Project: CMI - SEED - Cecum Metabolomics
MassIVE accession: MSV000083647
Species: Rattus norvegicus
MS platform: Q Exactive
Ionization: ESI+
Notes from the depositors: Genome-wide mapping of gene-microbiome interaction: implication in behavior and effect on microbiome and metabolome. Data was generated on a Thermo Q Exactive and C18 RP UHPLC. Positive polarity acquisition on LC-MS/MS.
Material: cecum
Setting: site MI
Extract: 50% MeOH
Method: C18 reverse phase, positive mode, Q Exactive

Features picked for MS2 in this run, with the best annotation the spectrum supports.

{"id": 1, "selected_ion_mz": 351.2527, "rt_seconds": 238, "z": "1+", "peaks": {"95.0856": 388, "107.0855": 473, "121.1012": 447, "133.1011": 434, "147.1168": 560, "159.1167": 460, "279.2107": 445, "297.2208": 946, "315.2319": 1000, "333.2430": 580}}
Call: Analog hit: aphidicolin | CC1(CO)C(O)CCC2(C)C1CCC1CC3CC12CCC3(O)CO | [M+H-H2O]+ | delta +30.0106 | +CH2O. (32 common, 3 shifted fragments) That gives C21H35O4+. The scaffold is a hypothesis.
Peak formulas, by exact mass: 95.0856 C7H11+; 107.0855 C8H11+; 121.1012 C9H13+; 133.1011 C10H13+; 147.1168 C11H15+; 159.1167 C12H15+ loss of C9H20O4; 297.2208 C21H29O+ loss of 3 H2O; 315.2319 C21H31O2+ loss of 2 H2O; 333.2430 C21H33O3+ loss of H2O

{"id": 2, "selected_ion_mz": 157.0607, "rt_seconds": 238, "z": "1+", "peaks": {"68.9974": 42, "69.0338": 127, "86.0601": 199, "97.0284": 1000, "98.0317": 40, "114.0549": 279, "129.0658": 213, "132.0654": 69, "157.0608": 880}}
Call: Composition C6H9N2O3+; not identified further. May be an in-source fragment. (p = 1.00).
Peak formulas, by exact mass: 68.9974 C3HO2+ loss of C3H8N2O; 69.0338 C4H5O+ loss of C2H4N2O2; 86.0601 C4H8NO+ loss of C2HNO2; 97.0284 C5H5O2+ loss of CH4N2O; 114.0549 C5H8NO2+ loss of HNCO; 129.0658 C5H9N2O2+ loss of CO; 157.0608 precursor

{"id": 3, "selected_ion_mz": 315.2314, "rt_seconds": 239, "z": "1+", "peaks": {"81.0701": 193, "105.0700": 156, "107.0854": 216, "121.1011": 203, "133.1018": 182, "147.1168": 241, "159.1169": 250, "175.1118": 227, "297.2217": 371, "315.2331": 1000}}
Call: Composition C21H31O2+; not identified further. (p = 1.00).
Peak formulas, by exact mass: 81.0701 C6H9+; 105.0700 C8H9+; 107.0854 C8H11+; 121.1011 C9H13+ loss of C12H18O2; 133.1018 C10H13+ loss of C11H18O2; 147.1168 C11H15+ loss of C10H16O2; 159.1169 C12H15+ loss of C9H16O2; 175.1118 C12H15O+ loss of C9H16O; 297.2217 C21H29O+ loss of H2O; 315.2331 precursor

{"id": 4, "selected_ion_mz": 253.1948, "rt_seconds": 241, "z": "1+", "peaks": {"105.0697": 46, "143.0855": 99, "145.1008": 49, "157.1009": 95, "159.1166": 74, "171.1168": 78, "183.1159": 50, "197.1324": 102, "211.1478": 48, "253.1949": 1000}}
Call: Composition C19H25+; not identified further. (p = 1.00).
Peak formulas, by exact mass: 105.0697 C8H9+ loss of C11H16; 143.0855 C11H11+ loss of C8H14; 145.1008 C11H13+ loss of C8H12; 157.1009 C12H13+ loss of C7H12; 159.1166 C12H15+ loss of C7H10; 171.1168 C13H15+ loss of C6H10; 183.1159 C14H15+ loss of C5H10; 197.1324 C15H17+ loss of C4H8; 211.1478 C16H19+ loss of C3H6; 253.1949 precursor
Possible structures (probability): Dehydroepiandrosterone, CC12CCC3C(CC=C4CC(O)CCC43C)C1CCC2=O as [M+H-2H2O]+: 0.23; Cc1ccc2c(c1)C(O)CC1C2CCC2(C)CCCC12 as [M+H-H2O]+: 0.03; other: 0.74

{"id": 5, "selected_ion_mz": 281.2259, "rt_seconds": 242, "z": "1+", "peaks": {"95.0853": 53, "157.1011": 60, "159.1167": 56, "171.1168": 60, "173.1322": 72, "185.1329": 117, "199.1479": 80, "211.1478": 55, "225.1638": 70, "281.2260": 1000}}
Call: Composition C21H29+; not identified further. (p = 1.00).
Peak formulas, by exact mass: 95.0853 C7H11+ loss of C14H18; 157.1011 C12H13+ loss of C9H16; 159.1167 C12H15+ loss of C9H14; 171.1168 C13H15+ loss of C8H14; 173.1322 C13H17+ loss of C8H12; 185.1329 C14H17+ loss of C7H12; 199.1479 C15H19+ loss of C6H10; 211.1478 C16H19+ loss of C5H10; 225.1638 C17H21+ loss of C4H8; 281.2260 precursor

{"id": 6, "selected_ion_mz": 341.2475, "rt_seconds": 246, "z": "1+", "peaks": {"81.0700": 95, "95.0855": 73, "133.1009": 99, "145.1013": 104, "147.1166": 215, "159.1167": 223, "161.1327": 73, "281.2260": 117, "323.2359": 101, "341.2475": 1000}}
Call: Composition C23H33O2+; not identified further. (p = 1.00).
Peak formulas, by exact mass: 81.0700 C6H9+; 95.0855 C7H11+; 133.1009 C10H13+; 145.1013 C11H13+ loss of C12H20O2; 147.1166 C11H15+ loss of C12H18O2; 159.1167 C12H15+ loss of C11H18O2; 161.1327 C12H17+ loss of C11H16O2; 281.2260 C21H29+ loss of C2H4O2; 323.2359 C23H31O+ loss of H2O; 341.2475 precursor

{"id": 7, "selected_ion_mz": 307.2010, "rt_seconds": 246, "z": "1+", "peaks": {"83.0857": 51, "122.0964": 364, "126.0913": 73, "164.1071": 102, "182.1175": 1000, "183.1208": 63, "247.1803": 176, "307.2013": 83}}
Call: Tentative composition C17H27N2O3+. (p = 0.51).
Peak formulas, by exact mass: 83.0857 C6H11+; 122.0964 C8H12N+ loss of C9H15NO3; 126.0913 C7H12NO+ loss of C10H15NO2; 164.1071 C10H14NO+ loss of C7H13NO2; 182.1175 C10H16NO2+ loss of C7H11NO; 247.1803 C15H23N2O+ loss of C2H4O2; 307.2013 precursor

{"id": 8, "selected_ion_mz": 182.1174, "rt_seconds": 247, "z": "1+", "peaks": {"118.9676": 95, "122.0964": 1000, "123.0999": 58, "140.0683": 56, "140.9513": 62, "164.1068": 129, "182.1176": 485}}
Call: C10H16NO2+; most likely C10H15NO2 as [M+H]+. No structure assigned. (p = 0.98).
Peak formulas, by exact mass: 122.0964 C8H12N+ loss of C2H4O2; 164.1068 C10H14NO+ loss of H2O; 182.1176 precursor

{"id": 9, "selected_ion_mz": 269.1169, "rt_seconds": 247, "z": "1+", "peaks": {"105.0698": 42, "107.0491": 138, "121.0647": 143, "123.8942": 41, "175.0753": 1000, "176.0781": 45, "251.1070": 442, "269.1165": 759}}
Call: Composition C17H17O3+; not identified further. (p = 1.00).
Peak formulas, by exact mass: 105.0698 C8H9+ loss of C9H8O3; 107.0491 C7H7O+ loss of C10H10O2; 121.0647 C8H9O+ loss of C9H8O2; 175.0753 C11H11O2+ loss of C6H6O; 251.1070 C17H15O2+ loss of H2O; 269.1165 precursor

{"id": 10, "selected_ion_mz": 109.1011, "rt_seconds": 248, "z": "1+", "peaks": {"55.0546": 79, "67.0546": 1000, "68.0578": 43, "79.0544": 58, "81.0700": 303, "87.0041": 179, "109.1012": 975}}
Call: Composition C8H13+; not identified further. (p = 1.00).
Peak formulas, by exact mass: 55.0546 C4H7+ loss of C4H6; 67.0546 C5H7+ loss of C3H6; 79.0544 C6H7+ loss of C2H6; 81.0700 C6H9+ loss of C2H4; 109.1012 precursor

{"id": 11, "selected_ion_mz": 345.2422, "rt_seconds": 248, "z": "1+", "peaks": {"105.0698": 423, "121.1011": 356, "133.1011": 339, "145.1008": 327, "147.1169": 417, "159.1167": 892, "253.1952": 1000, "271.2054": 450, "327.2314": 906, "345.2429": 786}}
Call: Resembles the [M+H-H2O]+ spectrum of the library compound (CC1(C(=O)O)CCCC2(C)C1CCC13CC(CCC21)C1(CO)OC31, m/z 317.2111); the precursor differs by +C2H4. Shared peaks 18, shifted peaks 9. Ion formula C22H33O3+. The formula is firmer than the structure.
Peak formulas, by exact mass: 105.0698 C8H9+; 121.1011 C9H13+; 133.1011 C10H13+; 145.1008 C11H13+; 147.1169 C11H15+ loss of C11H18O3; 159.1167 C12H15+ loss of C10H18O3; 253.1952 C19H25+ loss of C3H8O3; 271.2054 C19H27O+ loss of C3H6O2; 327.2314 C22H31O2+ loss of H2O; 345.2429 precursor

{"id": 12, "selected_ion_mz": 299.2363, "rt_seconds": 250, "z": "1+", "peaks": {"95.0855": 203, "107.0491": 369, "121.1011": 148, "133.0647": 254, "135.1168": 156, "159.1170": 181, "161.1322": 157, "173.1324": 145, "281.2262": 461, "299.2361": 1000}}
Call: Composition C21H31O+; not identified further. (p = 1.00).
Peak formulas, by exact mass: 95.0855 C7H11+; 107.0491 C7H7O+ loss of C14H24; 121.1011 C9H13+ loss of C12H18O; 133.0647 C9H9O+ loss of C12H22; 135.1168 C10H15+ loss of C11H16O; 159.1170 C12H15+ loss of C9H16O; 161.1322 C12H17+ loss of C9H14O; 173.1324 C13H17+ loss of C8H14O; 281.2262 C21H29+ loss of H2O; 299.2361 precursor

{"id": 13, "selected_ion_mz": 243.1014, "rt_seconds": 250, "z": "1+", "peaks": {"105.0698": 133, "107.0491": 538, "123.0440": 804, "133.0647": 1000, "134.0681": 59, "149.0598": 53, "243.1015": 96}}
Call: C15H14O3, seen as [M+H]+. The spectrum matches Equol, c1c(O)ccc2c1OCC(c1ccc(O)cc1)C2 (MSI level 2).
Peak formulas, by exact mass: 105.0698 C8H9+ loss of C7H6O3; 107.0491 C7H7O+ hydroxybenzyl; 123.0440 C7H7O2+ loss of C8H8O; 133.0647 C9H9O+ loss of C6H6O2; 149.0598 C9H9O2+ loss of C6H6O; 243.1015 precursor

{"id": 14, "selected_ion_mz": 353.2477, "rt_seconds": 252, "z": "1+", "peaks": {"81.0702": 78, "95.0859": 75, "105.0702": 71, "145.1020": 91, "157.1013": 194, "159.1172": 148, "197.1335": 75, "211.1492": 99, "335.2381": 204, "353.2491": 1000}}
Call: Composition C24H33O2+; not identified further. May be an in-source fragment. (p = 0.99).
Peak formulas, by exact mass: 81.0702 C6H9+; 95.0859 C7H11+; 105.0702 C8H9+; 145.1020 C11H13+; 157.1013 C12H13+ loss of C12H20O2; 159.1172 C12H15+ loss of C12H18O2; 335.2381 C24H31O+ loss of H2O; 353.2491 precursor

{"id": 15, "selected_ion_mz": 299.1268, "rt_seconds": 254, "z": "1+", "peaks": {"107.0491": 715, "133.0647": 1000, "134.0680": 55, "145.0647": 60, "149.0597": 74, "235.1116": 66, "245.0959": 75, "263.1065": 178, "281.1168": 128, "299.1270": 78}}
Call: [M+H]+, C18H18O4, c1c(O)cccc1CC1C(=O)OCC1Cc1cccc(O)c1, Enterolactone [level 2].
Peak formulas, by exact mass: 107.0491 C7H7O+ loss of C11H12O3; 133.0647 C9H9O+ loss of C9H10O3; 145.0647 C10H9O+ loss of C8H10O3; 149.0597 C9H9O2+ loss of C9H10O2; 235.1116 C17H15O+ loss of CH2O2 + H2O; 245.0959 C18H13O+ loss of 3 H2O; 263.1065 C18H15O2+ loss of 2 H2O; 281.1168 C18H17O3+ loss of H2O; 299.1270 precursor

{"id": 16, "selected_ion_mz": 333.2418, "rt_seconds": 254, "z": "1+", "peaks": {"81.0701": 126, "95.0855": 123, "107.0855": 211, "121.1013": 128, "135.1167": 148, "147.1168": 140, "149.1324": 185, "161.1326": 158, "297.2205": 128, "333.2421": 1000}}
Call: C21H33O3+; most likely C21H32O3 as [M+H]+. No structure assigned. Class: Steroids and steroid derivatives. (p = 0.93).
Peak formulas, by exact mass: 81.0701 C6H9+; 95.0855 C7H11+; 107.0855 C8H11+; 121.1013 C9H13+; 135.1167 C10H15+ loss of C11H18O3; 147.1168 C11H15+ loss of C10H18O3; 149.1324 C11H17+ loss of C10H16O3; 161.1326 C12H17+ loss of C9H16O3; 297.2205 C21H29O+ loss of 2 H2O; 333.2421 precursor
Possible structures for C21H32O3 [M+H]+ (probability): CC12CCC3C(CCC4CC(O)CCC43C)C1CC=C2C(=O)CO (in silico): 0.10; Alfaxalone, CC(=O)C1CCC2C3CCC4CC(O)CCC4(C)C3C(=O)CC12C: 0.07; CC(=O)C1=CC(O)C2C3CCC4CC(O)CCC4(C)C3CCC12C: 0.06; CC(=O)C1CC2C3CCC4CC(O)CCC4(C)C3CCC2(C)C1=O: 0.04; CC(=O)C12OC1CC1C3CCC4CC(O)CCC4(C)C3CCC12C: 0.03; other: 0.70

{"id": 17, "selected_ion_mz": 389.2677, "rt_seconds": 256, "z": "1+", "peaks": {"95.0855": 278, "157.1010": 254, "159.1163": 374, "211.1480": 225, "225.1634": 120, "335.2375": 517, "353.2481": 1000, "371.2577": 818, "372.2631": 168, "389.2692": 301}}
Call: Composition C24H37O4+; not identified further. (p = 1.00).
Peak formulas, by exact mass: 95.0855 C7H11+; 157.1010 C12H13+; 159.1163 C12H15+; 211.1480 C16H19+ loss of C8H18O4; 225.1634 C17H21+ loss of C7H16O4; 335.2375 C24H31O+ loss of 3 H2O; 353.2481 C24H33O2+ loss of 2 H2O; 371.2577 C24H35O3+ loss of H2O; 389.2692 precursor

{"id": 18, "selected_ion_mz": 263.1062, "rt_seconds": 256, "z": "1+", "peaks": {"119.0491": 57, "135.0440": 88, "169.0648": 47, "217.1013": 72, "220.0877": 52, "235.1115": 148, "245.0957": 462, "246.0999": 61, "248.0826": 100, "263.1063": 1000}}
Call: Composition C18H15O2+; not identified further. (p = 1.00).
Peak formulas, by exact mass: 119.0491 C8H7O+ loss of C10H8O; 135.0440 C8H7O2+ loss of C10H8; 169.0648 C12H9O+ loss of C6H6O; 217.1013 C17H13+ loss of CH2O2; 220.0877 C16H12O+•; 235.1115 C17H15O+ loss of CO; 245.0957 C18H13O+ loss of H2O; 248.0826 C17H12O2+•; 263.1063 precursor

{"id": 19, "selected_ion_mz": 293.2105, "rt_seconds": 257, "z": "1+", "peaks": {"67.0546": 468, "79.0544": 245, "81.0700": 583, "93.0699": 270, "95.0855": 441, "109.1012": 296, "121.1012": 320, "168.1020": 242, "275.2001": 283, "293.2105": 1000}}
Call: Composition C18H29O3+; not identified further. (p = 1.00).
Peak formulas, by exact mass: 67.0546 C5H7+; 79.0544 C6H7+; 81.0700 C6H9+; 93.0699 C7H9+; 95.0855 C7H11+ loss of C11H18O3; 109.1012 C8H13+ loss of C10H16O3; 121.1012 C9H13+ loss of C9H16O3; 275.2001 C18H27O2+ loss of H2O; 293.2105 precursor

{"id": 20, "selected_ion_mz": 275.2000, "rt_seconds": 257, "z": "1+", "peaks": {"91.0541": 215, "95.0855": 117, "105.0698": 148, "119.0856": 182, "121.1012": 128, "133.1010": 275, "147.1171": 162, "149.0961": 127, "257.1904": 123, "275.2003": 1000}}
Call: Composition C18H27O2+; not identified further. Class: Fatty Acyls. (p = 1.00).
Peak formulas, by exact mass: 91.0541 C7H7+ loss of C11H20O2; 95.0855 C7H11+ loss of C11H16O2; 105.0698 C8H9+ loss of C10H18O2; 119.0856 C9H11+ loss of C9H16O2; 121.1012 C9H13+ loss of C9H14O2; 133.1010 C10H13+ loss of C8H14O2; 147.1171 C11H15+ loss of C7H12O2; 149.0961 C10H13O+ loss of C8H14O; 257.1904 C18H25O+ loss of H2O; 275.2003 precursor

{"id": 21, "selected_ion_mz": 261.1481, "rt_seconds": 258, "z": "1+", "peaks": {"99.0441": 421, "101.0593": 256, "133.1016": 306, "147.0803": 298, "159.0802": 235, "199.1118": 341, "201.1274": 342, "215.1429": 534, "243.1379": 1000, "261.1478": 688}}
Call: C16H21O3+; most likely C16H20O3 as [M+H]+. No structure assigned. (p = 0.81).
Peak formulas, by exact mass: 99.0441 C5H7O2+ loss of C11H14O; 101.0593 C5H9O2+ loss of C11H12O; 133.1016 C10H13+ loss of C6H8O3; 147.0803 C10H11O+ loss of C6H10O2; 159.0802 C11H11O+ loss of C5H10O2; 199.1118 C14H15O+ loss of C2H6O2; 201.1274 C14H17O+ loss of C2H4O2; 215.1429 C15H19O+ loss of CH2O2; 243.1379 C16H19O2+ loss of H2O; 261.1478 precursor
Possible structures (probability): CC(O)C=CC1C=CC(=O)C1=CCCCCCC(=O)O as [M+H-H2O]+: 0.07; CC=CCC1C=CC(=O)C1=CCC1CCCC(=O)O1 as [M+H]+: 0.05; other: 0.88

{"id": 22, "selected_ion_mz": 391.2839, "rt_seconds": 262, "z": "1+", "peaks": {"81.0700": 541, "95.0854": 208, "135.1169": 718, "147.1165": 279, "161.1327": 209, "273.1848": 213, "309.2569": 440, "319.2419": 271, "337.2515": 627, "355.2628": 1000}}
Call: C24H39O4+; most likely C24H38O4 as [M+H]+. No structure assigned. (p = 0.76).
Peak formulas, by exact mass: 81.0700 C6H9+; 95.0854 C7H11+; 135.1169 C10H15+; 147.1165 C11H15+; 161.1327 C12H17+; 273.1848 C18H25O2+ loss of C6H14O2; 309.2569 C23H33+ loss of CH6O4; 319.2419 C24H31+ loss of H8O4; 337.2515 C24H33O+ loss of 3 H2O; 355.2628 C24H35O2+ loss of 2 H2O
Possible structures for C24H38O4 [M+H]+ (probability): 3beta,6beta-Dihydroxychol-4-en-24-oic Acid, CC(CCC(=O)O)C1CCC2C3CC(O)C4=CC(O)CCC4(C)C3CCC12C: 0.06; 3beta,7beta-Dihydroxychol-5-en-24-oic Acid, CC(CCC(=O)O)C1CCC2C3C(O)C=C4CC(O)CCC4(C)C3CCC12C: 0.06; other: 0.88

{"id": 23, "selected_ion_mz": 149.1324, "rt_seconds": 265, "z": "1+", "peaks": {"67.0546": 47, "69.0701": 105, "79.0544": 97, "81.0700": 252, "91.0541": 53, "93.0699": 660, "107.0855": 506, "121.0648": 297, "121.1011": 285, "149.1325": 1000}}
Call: Composition C11H17+; not identified further. (p = 1.00).
Peak formulas, by exact mass: 67.0546 C5H7+ loss of C6H10; 69.0701 C5H9+ loss of C6H8; 79.0544 C6H7+ loss of C5H10; 81.0700 C6H9+ loss of C5H8; 91.0541 C7H7+ loss of C4H10; 93.0699 C7H9+ loss of C4H8; 107.0855 C8H11+ loss of C3H6; 121.1011 C9H13+ loss of C2H4; 149.1325 precursor

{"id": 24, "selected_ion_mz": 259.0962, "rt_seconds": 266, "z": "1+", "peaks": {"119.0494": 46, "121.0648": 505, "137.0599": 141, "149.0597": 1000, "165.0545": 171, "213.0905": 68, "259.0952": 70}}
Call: Composition C15H15O4+; not identified further. (p = 1.00).
Peak formulas, by exact mass: 119.0494 C8H7O+ loss of C7H8O3; 121.0648 C8H9O+ loss of C7H6O3; 137.0599 C8H9O2+ loss of C7H6O2; 149.0597 C9H9O2+ loss of C6H6O2; 165.0545 C9H9O3+ loss of C6H6O; 213.0905 C14H13O2+ loss of CH2O2; 259.0952 precursor

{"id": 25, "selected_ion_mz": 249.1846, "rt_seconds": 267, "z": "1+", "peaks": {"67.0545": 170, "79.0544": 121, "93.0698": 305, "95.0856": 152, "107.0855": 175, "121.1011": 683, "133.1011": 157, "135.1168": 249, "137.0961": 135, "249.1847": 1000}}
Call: Composition C16H25O2+; not identified further. (p = 1.00).
Peak formulas, by exact mass: 67.0545 C5H7+ loss of C11H18O2; 79.0544 C6H7+ loss of C10H18O2; 93.0698 C7H9+ loss of C9H16O2; 95.0856 C7H11+ loss of C9H14O2; 107.0855 C8H11+ loss of C8H14O2; 121.1011 C9H13+ loss of C7H12O2; 133.1011 C10H13+ loss of C6H12O2; 135.1168 C10H15+ loss of C6H10O2; 137.0961 C9H13O+ loss of C7H12O; 249.1847 precursor

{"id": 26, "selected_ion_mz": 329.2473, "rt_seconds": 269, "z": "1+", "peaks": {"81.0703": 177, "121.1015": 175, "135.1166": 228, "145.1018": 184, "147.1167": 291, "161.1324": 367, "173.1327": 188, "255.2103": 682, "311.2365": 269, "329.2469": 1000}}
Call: Composition C22H33O2+; not identified further. (p = 1.00).
Peak formulas, by exact mass: 81.0703 C6H9+; 121.1015 C9H13+; 135.1166 C10H15+ loss of C12H18O2; 145.1018 C11H13+ loss of C11H20O2; 147.1167 C11H15+ loss of C11H18O2; 161.1324 C12H17+ loss of C10H16O2; 173.1327 C13H17+ loss of C9H16O2; 255.2103 C19H27+ loss of C3H6O2; 311.2365 C22H31O+ loss of H2O; 329.2469 precursor

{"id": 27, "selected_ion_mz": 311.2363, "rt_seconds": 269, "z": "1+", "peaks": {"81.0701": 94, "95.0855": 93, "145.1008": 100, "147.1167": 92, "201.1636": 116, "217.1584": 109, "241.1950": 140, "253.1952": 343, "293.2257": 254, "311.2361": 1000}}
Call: Composition C22H31O+; not identified further. (p = 0.99) Co-elutes with 26, which gives this ion as a fragment: possibly formed in the source.
Peak formulas, by exact mass: 81.0701 C6H9+; 95.0855 C7H11+; 145.1008 C11H13+ loss of C11H18O; 147.1167 C11H15+ loss of C11H16O; 201.1636 C15H21+ loss of C7H10O; 217.1584 C15H21O+ loss of C7H10; 241.1950 C18H25+ loss of C4H6O; 253.1952 C19H25+ loss of C3H6O; 293.2257 C22H29+ loss of H2O; 311.2361 precursor

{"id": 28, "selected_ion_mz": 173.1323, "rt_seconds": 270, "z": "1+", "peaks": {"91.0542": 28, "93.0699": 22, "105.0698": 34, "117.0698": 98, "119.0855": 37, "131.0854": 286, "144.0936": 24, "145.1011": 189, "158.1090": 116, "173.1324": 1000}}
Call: Composition C13H17+; not identified further. May be an in-source fragment. (p = 1.00).
Peak formulas, by exact mass: 91.0542 C7H7+ loss of C6H10; 93.0699 C7H9+ loss of C6H8; 105.0698 C8H9+ loss of C5H8; 117.0698 C9H9+ loss of C4H8; 119.0855 C9H11+ loss of C4H6; 131.0854 C10H11+ loss of C3H6; 145.1011 C11H13+ loss of C2H4; 158.1090 C12H14+•; 173.1324 precursor

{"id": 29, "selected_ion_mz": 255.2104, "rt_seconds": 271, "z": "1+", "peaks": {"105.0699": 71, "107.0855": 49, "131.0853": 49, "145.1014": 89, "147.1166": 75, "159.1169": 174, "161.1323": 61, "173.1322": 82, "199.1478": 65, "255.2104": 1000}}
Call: Composition C19H27+; not identified further. (p = 1.00).
Peak formulas, by exact mass: 105.0699 C8H9+ loss of C11H18; 107.0855 C8H11+ loss of C11H16; 131.0853 C10H11+ loss of C9H16; 145.1014 C11H13+ loss of C8H14; 147.1166 C11H15+ loss of C8H12; 159.1169 C12H15+ loss of C7H12; 161.1323 C12H17+ loss of C7H10; 173.1322 C13H17+ loss of C6H10; 199.1478 C15H19+ loss of C4H8; 255.2104 precursor
Possible structures for C19H30O2 [M+H-2H2O]+ (probability): CC12C=CCC1C1C(O)CC3CC(O)CCC3(C)C1CC2: 0.10; other: 0.90

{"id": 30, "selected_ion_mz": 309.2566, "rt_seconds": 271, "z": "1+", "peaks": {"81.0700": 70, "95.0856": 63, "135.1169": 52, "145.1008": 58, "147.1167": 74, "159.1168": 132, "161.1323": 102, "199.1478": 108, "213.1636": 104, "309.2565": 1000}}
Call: Composition C23H33+; not identified further. May be an in-source fragment. (p = 0.94).
Peak formulas, by exact mass: 81.0700 C6H9+; 95.0856 C7H11+; 135.1169 C10H15+ loss of C13H18; 145.1008 C11H13+ loss of C12H20; 147.1167 C11H15+ loss of C12H18; 159.1168 C12H15+ loss of C11H18; 161.1323 C12H17+ loss of C11H16; 199.1478 C15H19+ loss of C8H14; 213.1636 C16H21+ loss of C7H12; 309.2565 precursor

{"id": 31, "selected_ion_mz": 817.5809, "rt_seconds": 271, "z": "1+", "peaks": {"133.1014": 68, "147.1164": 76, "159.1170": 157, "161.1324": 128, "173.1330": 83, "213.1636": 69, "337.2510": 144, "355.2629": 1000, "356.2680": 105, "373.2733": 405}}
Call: Composition C48H81O10+; not identified further. (p = 1.00).
Peak formulas, by exact mass: 133.1014 C10H13+; 147.1164 C11H15+; 159.1170 C12H15+; 161.1324 C12H17+; 173.1330 C13H17+; 213.1636 C16H21+; 355.2629 C24H35O2+; 373.2733 C24H37O3+
Possible structures for C24H40O5 [2M+H]+ (probability): Muricholic acid, CC(CCC(=O)O)C1CCC2C3C(O)C(O)C4CC(O)CCC4(C)C3CCC12C: 0.30; other: 0.70

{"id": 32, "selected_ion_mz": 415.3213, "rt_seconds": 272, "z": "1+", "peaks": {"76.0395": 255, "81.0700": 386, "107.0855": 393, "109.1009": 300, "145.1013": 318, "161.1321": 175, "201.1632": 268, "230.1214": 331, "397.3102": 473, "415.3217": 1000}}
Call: Composition C27H43O3+; not identified further. (p = 0.99).
Peak formulas, by exact mass: 81.0700 C6H9+; 107.0855 C8H11+; 109.1009 C8H13+; 145.1013 C11H13+; 161.1321 C12H17+; 201.1632 C15H21+; 397.3102 C27H41O2+ loss of H2O; 415.3217 precursor

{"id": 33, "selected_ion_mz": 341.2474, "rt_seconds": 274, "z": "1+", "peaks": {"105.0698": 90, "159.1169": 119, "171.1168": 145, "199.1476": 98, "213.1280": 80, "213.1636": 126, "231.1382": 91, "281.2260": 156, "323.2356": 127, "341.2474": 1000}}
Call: Composition C23H33O2+; not identified further. (p = 1.00).
Peak formulas, by exact mass: 105.0698 C8H9+; 159.1169 C12H15+ loss of C11H18O2; 171.1168 C13H15+ loss of C10H18O2; 199.1476 C15H19+ loss of C8H14O2; 213.1280 C15H17O+ loss of C8H16O; 213.1636 C16H21+ loss of C7H12O2; 231.1382 C15H19O2+ loss of C8H14; 281.2260 C21H29+ loss of C2H4O2; 323.2356 C23H31O+ loss of H2O; 341.2474 precursor

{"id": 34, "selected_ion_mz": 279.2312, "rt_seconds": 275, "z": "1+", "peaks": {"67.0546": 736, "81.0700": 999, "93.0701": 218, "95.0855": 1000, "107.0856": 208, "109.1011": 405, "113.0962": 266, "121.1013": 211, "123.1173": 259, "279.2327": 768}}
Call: Composition C18H31O2+; not identified further. (p = 1.00).
Peak formulas, by exact mass: 67.0546 C5H7+; 81.0700 C6H9+ loss of C12H22O2; 93.0701 C7H9+ loss of C11H22O2; 95.0855 C7H11+ loss of C11H20O2; 107.0856 C8H11+ loss of C10H20O2; 109.1011 C8H13+ loss of C10H18O2; 113.0962 C7H13O+ loss of C11H18O; 121.1013 C9H13+ loss of C9H18O2; 123.1173 C9H15+ loss of C9H16O2; 279.2327 precursor

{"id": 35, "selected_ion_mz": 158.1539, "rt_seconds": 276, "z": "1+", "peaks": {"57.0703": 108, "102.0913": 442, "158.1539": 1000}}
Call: C9H20NO+; most likely C9H19NO as [M+H]+. No structure assigned. (p = 0.98).
Peak formulas, by exact mass: 57.0703 C4H9+ loss of C5H11NO; 102.0913 C5H12NO+ loss of C4H8; 158.1539 precursor

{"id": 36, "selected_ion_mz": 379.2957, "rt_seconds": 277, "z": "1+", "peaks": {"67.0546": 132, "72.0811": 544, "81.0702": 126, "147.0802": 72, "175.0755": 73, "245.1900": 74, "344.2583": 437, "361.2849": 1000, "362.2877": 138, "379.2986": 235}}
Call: C22H39N2O3+; most likely C22H38N2O3 as [M+H]+. No structure assigned. (p = 0.90).
Peak formulas, by exact mass: 67.0546 C5H7+; 72.0811 C4H10N+; 81.0702 C6H9+; 147.0802 C10H11O+; 175.0755 C11H11O2+; 245.1900 C17H25O+ loss of C5H14N2O2; 344.2583 C22H34NO2+ loss of H2O + NH3; 361.2849 C22H37N2O2+ loss of H2O; 379.2986 precursor

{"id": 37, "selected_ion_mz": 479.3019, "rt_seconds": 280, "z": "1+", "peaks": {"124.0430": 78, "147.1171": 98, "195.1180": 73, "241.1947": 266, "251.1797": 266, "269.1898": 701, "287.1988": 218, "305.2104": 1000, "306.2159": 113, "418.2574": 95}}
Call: C27H43O7+; most likely C27H42O7 as [M+H]+. No structure assigned. (p = 0.95).
Peak formulas, by exact mass: 147.1171 C11H15+; 241.1947 C18H25+; 251.1797 C19H23+; 269.1898 C19H25O+; 305.2104 C19H29O3+ loss of C8H14O4

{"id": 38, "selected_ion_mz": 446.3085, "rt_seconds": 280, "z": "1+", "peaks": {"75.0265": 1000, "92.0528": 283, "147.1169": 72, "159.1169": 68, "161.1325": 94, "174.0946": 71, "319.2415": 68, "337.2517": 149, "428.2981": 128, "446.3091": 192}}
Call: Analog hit: Met-bMCA | CSCCC(NC(=O)CCC(C)C1CCC2C3C(O)C(O)C4CC(O)CCC4(C)C3CCC12C)C(=O)O | [M+H-2H2O]+ | delta -58.0055 | -C2H2O2. 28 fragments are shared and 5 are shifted. That gives C27H44NO2S+. The formula is firmer than the structure.
Peak formulas, by exact mass: 75.0265 C3H7S+; 92.0528 C3H10NS+; 147.1169 C11H15+; 159.1169 C12H15+; 161.1325 C12H17+; 174.0946 C8H16NOS+; 319.2415 C24H31+ loss of C3H13NO2S; 337.2517 C24H33O+ loss of C3H11NOS; 428.2981 C27H42NOS+ loss of H2O; 446.3091 precursor
